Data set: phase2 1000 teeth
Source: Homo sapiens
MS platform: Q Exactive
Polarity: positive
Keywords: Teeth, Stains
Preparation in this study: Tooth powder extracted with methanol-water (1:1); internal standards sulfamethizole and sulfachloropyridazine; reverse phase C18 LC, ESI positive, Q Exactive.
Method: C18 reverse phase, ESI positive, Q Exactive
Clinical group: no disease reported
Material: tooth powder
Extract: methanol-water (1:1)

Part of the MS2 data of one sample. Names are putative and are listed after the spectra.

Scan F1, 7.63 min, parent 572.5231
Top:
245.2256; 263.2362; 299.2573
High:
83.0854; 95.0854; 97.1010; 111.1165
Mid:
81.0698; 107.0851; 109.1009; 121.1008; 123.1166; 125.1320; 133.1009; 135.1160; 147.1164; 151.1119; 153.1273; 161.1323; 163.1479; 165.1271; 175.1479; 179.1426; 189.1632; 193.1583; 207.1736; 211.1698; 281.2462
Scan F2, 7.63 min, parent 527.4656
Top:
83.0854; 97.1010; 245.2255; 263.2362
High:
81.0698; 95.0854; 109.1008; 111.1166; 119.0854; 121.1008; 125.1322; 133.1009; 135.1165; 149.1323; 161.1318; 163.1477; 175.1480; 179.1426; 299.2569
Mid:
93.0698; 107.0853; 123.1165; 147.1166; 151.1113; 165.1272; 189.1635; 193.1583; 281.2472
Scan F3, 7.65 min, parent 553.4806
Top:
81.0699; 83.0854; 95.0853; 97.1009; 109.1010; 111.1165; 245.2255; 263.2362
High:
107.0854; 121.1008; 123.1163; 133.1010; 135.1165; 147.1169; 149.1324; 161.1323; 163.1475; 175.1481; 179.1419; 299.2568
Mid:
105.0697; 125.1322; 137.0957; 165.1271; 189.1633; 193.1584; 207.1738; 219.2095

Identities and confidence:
F1 (572.5231): C34H70NO5+; most likely C34H66O5 as [M+NH4]+. No structure assigned. Likely class: Fatty Acyls.
Peak assignments: 299.2573 C18H35O3+; 281.2462 C18H33O2+; 263.2362 C18H31O+; 245.2256 C18H29+; 207.1736 C14H23O+; 193.1583 C13H21O+; 189.1632 C14H21+; 179.1426 C12H19O+; 175.1479 C13H19+; 165.1271 C11H17O+; 163.1479 C12H19+; 161.1323 C12H17+; 153.1273 C10H17O+; 151.1119 C10H15O+; 147.1164 C11H15+; 135.1160 C10H15+; 133.1009 C10H13+; 125.1320 C9H17+; 123.1166 C9H15+; 121.1008 C9H13+; 111.1165 C8H15+; 109.1009 C8H13+; 107.0851 C8H11+; 97.1010 C7H13+; 95.0854 C7H11+; 83.0854 C6H11+; 81.0698 C6H9+
F2 (527.4656): Tentative composition C32H63O5+.
Peak assignments: 299.2569 C18H35O3+; 281.2472 C18H33O2+; 263.2362 C18H31O+; 245.2255 C18H29+; 193.1583 C13H21O+; 189.1635 C14H21+; 179.1426 C12H19O+; 175.1480 C13H19+; 165.1272 C11H17O+; 163.1477 C12H19+; 161.1318 C12H17+; 151.1113 C10H15O+; 149.1323 C11H17+; 147.1166 C11H15+; 135.1165 C10H15+; 133.1009 C10H13+; 125.1322 C9H17+; 123.1165 C9H15+; 121.1008 C9H13+; 119.0854 C9H11+; 111.1166 C8H15+; 109.1008 C8H13+; 107.0853 C8H11+; 97.1010 C7H13+; 95.0854 C7H11+; 93.0698 C7H9+; 83.0854 C6H11+; 81.0698 C6H9+
F3 (553.4806): Tentative composition C34H65O5+.
Peak assignments: 299.2568 C18H35O3+; 263.2362 C18H31O+; 245.2255 C18H29+; 219.2095 C16H27+; 207.1738 C14H23O+; 193.1584 C13H21O+; 189.1633 C14H21+; 179.1419 C12H19O+; 175.1481 C13H19+; 165.1271 C11H17O+; 163.1475 C12H19+; 161.1323 C12H17+; 149.1324 C11H17+; 147.1169 C11H15+; 137.0957 C9H13O+; 135.1165 C10H15+; 133.1010 C10H13+; 125.1322 C9H17+; 123.1163 C9H15+; 121.1008 C9H13+; 111.1165 C8H15+; 109.1010 C8H13+; 107.0854 C8H11+; 105.0697 C8H9+; 97.1009 C7H13+; 95.0853 C7H11+; 83.0854 C6H11+; 81.0699 C6H9+
